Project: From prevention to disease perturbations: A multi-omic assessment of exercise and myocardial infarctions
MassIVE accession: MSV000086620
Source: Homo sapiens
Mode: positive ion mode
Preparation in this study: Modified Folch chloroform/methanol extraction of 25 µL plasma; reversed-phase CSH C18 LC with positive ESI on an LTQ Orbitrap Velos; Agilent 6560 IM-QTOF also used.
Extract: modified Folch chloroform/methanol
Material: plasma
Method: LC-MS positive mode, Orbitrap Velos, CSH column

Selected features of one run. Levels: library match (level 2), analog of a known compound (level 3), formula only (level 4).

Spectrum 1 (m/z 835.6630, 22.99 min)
652.6003;100
776.5930;30 (C44H84NNaO6P+ (C3H9N lost))
653.6039;28
146.9818;13 (C2H5NaO4P+)
777.5961;9
612.6081;3
630.6188;2
ID: C47H93N2NaO6P+; most likely C47H93N2O6P as [M+Na]+. No structure assigned. Class: Sphingolipids.

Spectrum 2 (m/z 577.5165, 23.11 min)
577.5185;100 (precursor)
95.0852;40 (C7H11+)
109.1010;28 (C8H13+)
265.2524;19 (C18H33O+)
97.1009;18 (C7H13+)
135.1169;17 (C10H15+)
121.1011;16 (C9H13+)
123.1168;15 (C9H15+)
239.2369;14 (C16H31O+)
247.2420;10 (C18H31+)
149.1324;9 (C11H17+)
111.1167;9 (C8H15+)
137.1325;7 (C10H17+)
151.1480;5 (C11H19+)
165.1637;5 (C12H21+)
107.0854;5 (C8H11+)
93.0696;4 (C7H9+)
163.1480;3 (C12H19+)
ID: The ion is C37H69O4+. Class: Glycerolipids.

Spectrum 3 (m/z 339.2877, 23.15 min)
339.2891;100 (precursor)
95.0852;11 (C7H11+)
121.1011;10 (C9H13+)
135.1169;10 (C10H15+)
97.1009;8 (C7H13+)
109.1010;8 (C8H13+)
265.2524;8 (C18H33O+ (C3H6O2 lost))
149.1324;6 (C11H17+)
247.2421;5 (C18H31+ (C3H8O3 lost))
111.1167;4 (C8H15+)
123.1168;3 (C9H15+)
107.0854;3 (C8H11+)
163.1481;3 (C12H19+)
93.0696;3 (C7H9+)
139.1117;2 (C9H15O+)
125.0960;2 (C8H13O+)
111.0803;2 (C7H11O+)
97.0646;2 (C6H9O+)
ID: The ion is C21H39O3+.

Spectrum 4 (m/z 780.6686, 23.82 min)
264.2685;100 (C18H34N+)
265.2718;14
282.2793;13 (C18H36NO+)
252.2689;12 (C17H34N+)
250.2534;11 (C17H32N+)
602.6240;5 (C41H80NO+)
184.0735;4
618.6192;3
354.3735;3
600.6080;2
603.6266;2
ID: C47H90NO7+; most likely C47H91NO8 as [M+H-H2O]+. No structure assigned. Class: Sphingolipids.

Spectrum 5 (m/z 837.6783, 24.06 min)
654.6155;100
778.6075;43 (C44H86NNaO6P+ (C3H9N lost))
655.6189;37
779.6123;17
146.9817;14 (C2H5NaO4P+)
837.6821;3 (precursor)
614.6229;3
632.6345;3
ID: C47H95N2NaO6P+; most likely C47H95N2O6P as [M+Na]+. No structure assigned. Class: Sphingolipids.

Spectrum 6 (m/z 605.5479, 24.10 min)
605.5508;100 (precursor)
95.0853;34 (C7H11+)
109.1012;26 (C8H13+)
97.1010;19 (C7H13+)
265.2531;18 (C18H33O+)
135.1170;15 (C10H15+)
121.1012;15 (C9H13+)
123.1169;13 (C9H15+)
111.1168;11 (C8H15+)
247.2424;9 (C18H31+)
267.2684;8 (C18H35O+)
149.1326;8 (C11H17+)
137.1327;6 (C10H17+)
151.1483;5 (C11H19+)
107.0855;4 (C8H11+)
264.2688;4
93.0697;4 (C7H9+)
165.1640;4 (C12H21+)
ID: The ion is C39H73O4+. Class: Glycerolipids.

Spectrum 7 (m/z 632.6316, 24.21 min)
264.2689;100 (C18H34N+)
265.2720;56
282.2795;27 (C18H36NO+)
266.2842;22 (C18H36N+)
614.6234;19 (C42H80NO+ (H2O lost))
252.2693;16 (C17H34N+)
283.2826;15
253.2726;8
615.6281;6
392.3894;3
284.2957;3
613.6113;3
95.0854;3
267.2879;3
121.1013;2
109.1012;2
135.1171;2
ID: Level 3: Cer 18:1;O2/24:0 | C42H83NO3 | [M+H-H2O]+.

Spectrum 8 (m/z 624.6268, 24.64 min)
606.6183;100 (C40H80NO2+ (H2O lost))
284.2951;31 (C18H38NO+)
266.2845;16 (C18H36N+)
340.3577;15 (C22H46NO+)
588.6085;7 (C40H78NO+ (2 H2O lost))
256.2639;7 (C16H34NO+)
302.3055;7 (C18H40NO2+)
607.6226;6
368.3890;4 (C24H50NO+)
238.2532;4 (C16H32N+)
95.0853;2 (C7H11+)
ID: C40H81NO3, seen as [M+H]+: Cer 40:0;O2. Only the total of carbons and double bonds is known. Compound class: ceramide.

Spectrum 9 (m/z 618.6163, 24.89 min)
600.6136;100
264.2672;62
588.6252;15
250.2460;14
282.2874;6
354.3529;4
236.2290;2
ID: [M+H-H2O]+ of Cer 18:1;O2/23:0, C41H81NO3 (rule-based lipid annotation).

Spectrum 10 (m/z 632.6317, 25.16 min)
264.2685;100 (C18H34N+)
282.2793;22 (C18H36NO+)
252.2690;14 (C17H34N+)
265.2718;14
283.2824;3
368.3890;3
ID: [M+H-H2O]+ of Cer 18:1;O2/24:0, C42H83NO3 (rule-based lipid annotation).

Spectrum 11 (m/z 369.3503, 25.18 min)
369.3517;100 (precursor)
161.1324;14 (C12H17+)
147.1168;12 (C11H15+)
135.1168;11 (C10H15+)
175.1480;7 (C13H19+)
149.1323;6 (C11H17+)
243.2105;6 (C18H27+)
109.1010;6 (C8H13+)
259.2420;6 (C19H31+)
257.2262;5 (C19H29+)
215.1794;5 (C16H23+)
95.0852;5 (C7H11+)
233.2262;5 (C17H29+)
189.1637;5 (C14H21+)
203.1794;5 (C15H23+)
287.2732;4 (C21H35+ (C6H10 lost))
123.1167;4 (C9H15+)
163.1479;4 (C12H19+)
ID: The ion is C27H45+. Class: Steroids and steroid derivatives.

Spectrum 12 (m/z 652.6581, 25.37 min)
634.6497;100 (C42H84NO2+ (H2O lost))
635.6536;85
284.2951;51 (C18H38NO+)
266.2847;27 (C18H36N+)
368.3892;24 (C24H50NO+)
285.2984;14
268.3002;10
636.6568;10
302.3055;10 (C18H40NO2+)
369.3926;9
267.2878;8
616.6402;6 (C42H82NO+ (2 H2O lost))
617.6437;6
95.0854;3 (C7H11+)
303.3088;3
109.1012;3 (C8H13+)
269.3036;2
254.2844;2 (C17H36N+)
ID: C42H85NO3, seen as [M+H]+: Cer 42:0;O2. Only the total of carbons and double bonds is known. Belongs to ceramide.

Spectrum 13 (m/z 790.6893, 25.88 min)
493.4246;100 (C31H57O4+)
519.4400;70 (C33H59O4+)
573.4868;59 (C37H65O4+)
95.0852;23 (C7H11+)
547.4714;19 (C35H63O4+)
109.1010;17 (C8H13+)
491.4087;17 (C31H55O4+)
545.4557;17 (C35H61O4+)
263.2368;14 (C18H31O+)
237.2213;12 (C16H29O+)
601.5183;12 (C39H69O4+)
121.1010;12 (C9H13+)
135.1167;11 (C10H15+)
183.1741;10 (C12H23O+)
123.1167;10 (C9H15+)
137.1324;7 (C10H17+)
149.1322;6 (C11H17+)
97.1009;6 (C7H13+)
ID: Lipid: TG 46:3 (C49H88O6, [M+NH4]+).

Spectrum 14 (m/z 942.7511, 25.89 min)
337.2739;100 (C21H37O3+)
91.0539;84 (C7H7+)
119.0855;76 (C9H11+)
95.0852;74 (C7H11+)
133.1012;71 (C10H13+)
131.0855;70 (C10H11+)
105.0697;65 (C8H9+)
93.0696;62 (C7H9+)
121.1011;59 (C9H13+)
203.1795;53 (C15H23+)
597.4866;51 (C39H65O4+)
117.0698;50 (C9H9+)
107.0854;47 (C8H11+)
145.1012;45 (C11H13+)
109.1011;45 (C8H13+)
621.4876;45 (C41H65O4+)
147.1169;42 (C11H15+)
159.1168;37 (C12H15+)
ID: [M+NH4]+ of TG 58:11, C61H96O6 (rule-based lipid annotation).

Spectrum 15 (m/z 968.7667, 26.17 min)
91.0540;100 (C7H7+)
119.0855;91 (C9H11+)
337.2740;85 (C21H37O3+)
133.1012;79 (C10H13+)
105.0697;74 (C8H9+)
95.0853;71 (C7H11+)
131.0856;71 (C10H11+)
203.1796;70 (C15H23+)
647.5031;64 (C43H67O4+)
93.0696;57 (C7H9+)
117.0698;53 (C9H9+)
121.1011;50 (C9H13+)
623.5037;47 (C41H67O4+)
109.1011;44 (C8H13+)
145.1012;44 (C11H13+)
147.1169;43 (C11H15+)
107.0854;43 (C8H11+)
648.5075;38
ID: [M+NH4]+ of TG 60:12, C63H98O6 (rule-based lipid annotation).

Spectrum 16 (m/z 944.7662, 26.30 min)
928.7448;100
95.0850;39 (C7H11+)
600.5076;37
599.5009;30 (C39H67O4+)
105.0697;25 (C8H9+)
133.1011;25 (C10H13+)
944.7530;24
91.0538;24 (C7H7+)
93.0696;24 (C7H9+)
109.1011;23 (C8H13+)
119.0851;23 (C9H11+)
648.5060;23
337.2731;22 (C21H37O3+)
647.5048;20 (C43H67O4+)
131.0852;16 (C10H11+)
121.1012;16 (C9H13+)
135.1159;14 (C10H15+)
263.2365;14 (C18H31O+)
ID: Level 3: TG 58:10 | C61H98O6 | [M+NH4]+.

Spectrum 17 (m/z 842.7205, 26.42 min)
575.5027;100 (C37H67O4+)
521.4555;42 (C33H61O4+)
545.4557;37 (C35H61O4+)
569.4554;36 (C37H61O4+)
95.0851;30 (C7H11+)
109.1009;24 (C8H13+)
121.1008;19 (C9H13+)
123.1166;19 (C9H15+)
135.1168;18 (C10H15+)
313.2735;16 (C19H37O3+)
133.1010;15 (C10H13+)
571.4711;14 (C37H63O4+)
263.2370;13 (C18H31O+)
233.1903;12 (C16H25O+)
93.0695;12 (C7H9+)
149.1327;12 (C11H17+)
543.4402;11 (C35H59O4+)
601.5173;11 (C39H69O4+)
ID: triacylglycerol; TG 50:5; C53H92O6; [M+NH4]+. Sum composition; the individual chains are not resolved.

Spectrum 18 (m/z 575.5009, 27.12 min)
575.5037;100 (precursor)
95.0853;91 (C7H11+)
109.1011;61 (C8H13+)
123.1169;40 (C9H15+)
263.2373;30 (C18H31O+)
121.1012;26 (C9H13+)
135.1170;22 (C10H15+)
97.1009;21 (C7H13+)
137.1326;20 (C10H17+)
239.2372;16 (C16H31O+)
93.0697;15 (C7H9+)
107.0855;15 (C8H11+)
149.1325;14 (C11H17+)
133.1013;13 (C10H13+)
161.1326;11 (C12H17+)
163.1482;11 (C12H19+)
175.1482;11 (C13H19+)
147.1170;11 (C11H15+)
ID: The ion is C37H67O4+. Class: Glycerolipids.

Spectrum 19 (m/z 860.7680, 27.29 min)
563.5033;100 (C36H67O4+)
561.4878;57 (C36H65O4+)
587.5029;48 (C38H67O4+)
575.5034;48 (C37H67O4+)
601.5188;45 (C39H69O4+)
95.0852;27 (C7H11+)
109.1009;17 (C8H13+)
589.5190;16 (C38H69O4+)
263.2369;15 (C18H31O+)
121.1010;13 (C9H13+)
135.1169;12 (C10H15+)
123.1168;12 (C9H15+)
265.2522;9 (C18H33O+)
97.1009;9 (C7H13+)
137.1325;9 (C10H17+)
251.2373;8 (C17H31O+)
149.1324;7 (C11H17+)
573.4858;7 (C37H65O4+)
ID: [M+NH4]+ of TG 51:3, C54H98O6 (rule-based lipid annotation).

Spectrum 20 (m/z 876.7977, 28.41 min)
577.5181;100 (C37H69O4+)
603.5337;56 (C39H71O4+)
265.2524;16 (C18H33O+)
95.0852;12 (C7H11+)
109.1010;9 (C8H13+)
135.1168;8 (C10H15+)
579.5313;7
575.5038;7 (C37H67O4+)
121.1011;7 (C9H13+)
239.2370;6 (C16H31O+)
97.1009;6 (C7H13+)
247.2421;6 (C18H31+)
123.1167;5 (C9H15+)
149.1324;4 (C11H17+)
111.1167;3
339.2890;3
137.1326;2
576.5094;2
ID: Lipid: TG 52:2 (C55H102O6, [M+NH4]+).

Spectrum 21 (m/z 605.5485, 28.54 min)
605.5507;100 (precursor)
95.0853;65 (C7H11+)
109.1011;47 (C8H13+)
97.1009;34 (C7H13+)
135.1170;29 (C10H15+)
121.1012;29 (C9H13+)
123.1169;23 (C9H15+)
265.2527;23 (C18H33O+)
111.1167;18 (C8H15+)
149.1326;15 (C11H17+)
247.2423;13 (C18H31+)
137.1326;11 (C10H17+)
267.2685;9 (C18H35O+)
107.0855;9 (C8H11+)
93.0697;8 (C7H9+)
151.1481;8 (C11H19+)
163.1483;6 (C12H19+)
165.1639;6 (C12H21+)
ID: The ion is C39H73O4+. Class: Glycerolipids.

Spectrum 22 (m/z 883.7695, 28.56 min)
883.7718;100 (precursor)
627.5320;13 (C39H72NaO4+)
605.5505;12 (C39H73O4+)
599.5010;12 (C37H68NaO4+)
579.5341;11
577.5190;11 (C37H69O4+)
601.5165;11
606.5539;5
628.5355;5
578.5226;4
600.5046;4
580.5388;4
602.5204;3
95.0853;2 (C7H11+)
265.2527;2 (C18H33O+)
109.1011;1 (C8H13+)
239.2372;1 (C16H31O+)
97.1009;1 (C7H13+)
ID: C55H104NaO6+; most likely C55H104O6 as [M+Na]+. No structure assigned. Class: Glycerolipids.

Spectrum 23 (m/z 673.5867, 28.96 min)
305.2451;100 (C18H34NaO2+)
673.5886;62 (precursor)
369.3515;27 (C27H45+)
306.2484;15
161.1324;10 (C12H17+)
147.1168;9 (C11H15+)
370.3547;7
135.1168;6 (C10H15+)
175.1480;6 (C13H19+)
149.1323;5 (C11H17+)
109.1010;4 (C8H13+)
95.0852;4 (C7H11+)
243.2106;4
215.1793;3
123.1167;3
121.1010;3
189.1637;2
257.2261;2
ID: C45H78NaO2+; most likely C45H78O2 as [M+Na]+. No structure assigned. Class: Steroids and steroid derivatives.
